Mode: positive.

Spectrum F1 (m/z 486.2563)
STRONG | 260.1968 [C12H26N3O3+], 230.1133 [C9H16N3O4+], 147.1130 [C6H15N2O2+], 130.0865 [C6H12NO2+], 129.1025 [C6H13N2O+], 86.0965 [C5H12N+], 84.0809 [C5H10N+], 70.0654 [C4H8N+]
WEAK | 486.2561 [C21H36N5O8+ precursor], 260.8100, 244.1663 [C11H22N3O3+], 229.1547 [C11H21N2O3+], 227.0659 [C9H11N2O5+], 193.8827, 184.0974 [C9H14NO3+], 166.0862 [C9H12NO2+], 166.0476, 147.0766 [C5H11N2O3+], 130.1063, 84.0445 [C4H6NO+], 72.0810 [C4H10N+], 69.0702 [C5H9+]
Annotation: Composition C21H36N5O8+; not identified further. Likely class: Polypeptides. RT = 46 s.
Possible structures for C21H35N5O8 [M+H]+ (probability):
- CC(C)CC(NC(=O)C(CC(=O)O)NC(=O)C1CCC(=O)N1)C(=O)NC(CCCCN)C(=O)O (in silico), p=12%
- CCC(C)C(NC(=O)C(CC(=O)O)NC(=O)C1CCC(=O)N1)C(=O)NC(CCCCN)C(=O)O (in silico), p=3%
- none of these, p=85%

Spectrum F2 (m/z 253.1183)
STRONG | 207.1131 [C11H15N2O2+], 175.1232, 166.0864 [C9H12NO2+], 148.1123, 120.0810 [C8H10N+], 60.0448 [C2H6NO+]
WEAK | 253.1183 [C12H17N2O4+ precursor], 237.1233, 235.1076 [C12H15N2O3+], 195.1133 [C10H15N2O2+], 176.1072, 167.0896, 158.0965, 121.0842, 110.0715, 94.0651, 84.0809 [C5H10N+]
Annotation: Formula C12H16N2O4, ion [M+H]+. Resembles Ser-phe (NC(CO)C(=O)NC(Cc1ccccc1)C(=O)O) but not peak for peak; possibly an isomer. Class: Organic acids and derivatives / Carboxylic acids and derivatives. RT = 48 s

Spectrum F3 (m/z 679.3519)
STRONG | 266.1249 [C11H16N5O3+], 244.1292 [C10H18N3O4+], 155.0929 [C6H11N4O+], 110.0714 [C5H8N3+]
WEAK | 436.2297, 408.2345, 323.1464, 305.1358 [C13H17N6O3+], 299.1715 [C13H23N4O4+], 288.1090, 287.1255 [C13H15N6O2+], 249.0981 [C11H13N4O3+], 248.1140, 221.1032 [C10H13N4O2+], 186.0880 [C7H12N3O3+], 168.0771 [C7H10N3O2+], 147.0766 [C5H11N2O3+], 130.0501 [C5H8NO3+], 111.0748, 86.0965 [C5H12N+], 70.0654 [C4H8N+]
Annotation: Ion C29H47N10O9+, likely [M+H]+ of C29H46N10O9; structure open. Likely class: Polypeptides. RT = 48 s.
Possible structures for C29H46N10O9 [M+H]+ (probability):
- CC(C)CC(NC(=O)CNC(=O)C(CCC(N)=O)NC(=O)C(N)Cc1cnc[nH]1)C(=O)N1CCCC1C(=O)NC(CCC(N)=O)C(=O)O, p=30%
- CCC(C)C(NC(=O)CNC(=O)C(CCC(N)=O)NC(=O)C(N)Cc1cnc[nH]1)C(=O)N1CCCC1C(=O)NC(CCC(N)=O)C(=O)O (in silico), p=5%
- none of these, p=65%

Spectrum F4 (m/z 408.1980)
STRONG | 288.1552 [C12H22N3O5+], 271.1292 [C12H19N2O5+], 246.1447 [C10H20N3O4+], 245.1131 [C10H17N2O5+], 229.1184 [C10H17N2O4+], 212.0919 [C10H14NO4+], 187.1077 [C8H15N2O3+], 183.1133 [C9H15N2O2+], 166.0865 [C9H12NO2+], 141.1025 [C7H13N2O+], 132.1021 [C6H14NO2+], 129.1025 [C6H13N2O+], 86.0965 [C5H12N+], 84.0808 [C5H10N+], 70.0654 [C4H8N+]
WEAK | 242.1499 [C11H20N3O3+], 213.0956, 144.0659 [C6H10NO3+], 129.0661 [C5H9N2O2+], 120.0810 [C8H10N+], 96.0444 [C5H6NO+], 85.0285 [C4H5O2+]
Annotation: Ion C16H30N3O9+, likely [M+H]+ of C16H29N3O9; structure open. RT = 50 s.
Possible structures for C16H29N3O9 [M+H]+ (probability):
- CC(C)CC(NC(=O)C(N)CC(=O)NC1OC(CO)C(O)C(O)C1O)C(=O)O (in silico), p=11%
- CCC(C)C(NC(=O)C(N)CC(=O)NC1OC(CO)C(O)C(O)C1O)C(=O)O (in silico), p=4%
- none of these, p=85%

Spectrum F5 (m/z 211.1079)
STRONG | 211.1077 [C10H15N2O3+ precursor], 192.1021, 183.1130 [C9H15N2O2+], 164.1072, 141.1025 [C7H13N2O+], 85.0397 [C3H5N2O+], 84.0445 [C4H6NO+], 72.0810 [C4H10N+]
WEAK | 194.0815 [C10H12NO3+], 193.9304, 193.1059, 169.0972 [C8H13N2O2+], 155.1179 [C8H15N2O+], 142.1058, 138.0916 [C8H12NO+], 129.0184, 113.1074 [C6H13N2+], 113.0347 [C4H5N2O2+], 96.0808 [C6H10N+], 86.0964 [C5H12N+], 84.0808 [C5H10N+], 70.0654 [C4H8N+]
Annotation: Ion formula probably C10H15N2O3+. RT = 51 s

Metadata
Species: Lactobacillus gasseri
Acquired on: Q Exactive
Study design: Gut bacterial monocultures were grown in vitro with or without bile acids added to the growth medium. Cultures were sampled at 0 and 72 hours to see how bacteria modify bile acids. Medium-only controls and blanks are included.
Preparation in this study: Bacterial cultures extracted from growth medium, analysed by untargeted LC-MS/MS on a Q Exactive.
Time: 0 h
Material: bacterial culture
Treatment: no bile acids (control)
Strain: G000014425 | Lactobacillus gasseri MV-22
Dataset: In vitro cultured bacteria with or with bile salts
Tags: Bile acids, Mono-culture
Accession: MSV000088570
